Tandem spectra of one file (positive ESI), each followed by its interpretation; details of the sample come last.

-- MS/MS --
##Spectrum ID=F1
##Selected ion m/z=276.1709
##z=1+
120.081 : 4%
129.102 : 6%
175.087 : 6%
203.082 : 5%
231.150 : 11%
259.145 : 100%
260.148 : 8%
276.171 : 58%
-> Likely formula C15H21N3O2 ([M+H]+, ion C15H22N3O2+). Class: Carboxylic acids and derivatives. Confidence 0.72. Retention 0.6 min.
Peaks:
- 120.081 C8H10N+ loss of C7H12N2O2
- 129.102 C6H13N2O+ loss of C9H9NO
- 175.087 C10H11N2O+ loss of C5H11NO
- 203.082 C11H11N2O2+ loss of C4H11N
- 231.150 C14H19N2O+ loss of CH3NO
- 259.145 C15H19N2O2+ loss of NH3
- 276.171 C15H22N3O2+ precursor
Ranked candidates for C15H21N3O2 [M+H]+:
- 3-(4-aminobutyl)-6-benzylpiperazine-2,5-dione, NCCCCC1NC(=O)C(Cc2ccccc2)NC1=O: 0.30
- something else: 0.70

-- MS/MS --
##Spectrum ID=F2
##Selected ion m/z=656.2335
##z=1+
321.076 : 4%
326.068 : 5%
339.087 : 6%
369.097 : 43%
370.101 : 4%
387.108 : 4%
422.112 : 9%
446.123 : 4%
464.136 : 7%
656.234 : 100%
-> Unassigned. Retention 0.8 min.

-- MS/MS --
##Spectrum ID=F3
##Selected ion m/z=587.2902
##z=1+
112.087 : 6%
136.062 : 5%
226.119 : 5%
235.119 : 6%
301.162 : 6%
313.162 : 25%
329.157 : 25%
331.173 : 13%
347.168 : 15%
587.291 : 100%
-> Best formula C28H36F2N8O4 as [M+H]+; not identified further. Retention 0.6 min.
Peaks:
- 112.087 C5H10N3+
- 587.291 C28H37F2N8O4+ precursor

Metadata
Organism: Streptomyces sp.
MS platform: Q Exactive
Material: culture extract
Time: 14 days
Medium: ISP-2 agar
Method: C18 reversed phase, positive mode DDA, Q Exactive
Extract: methanol
Project: 100 actinobacteria strains in ISP-2 media
Keywords: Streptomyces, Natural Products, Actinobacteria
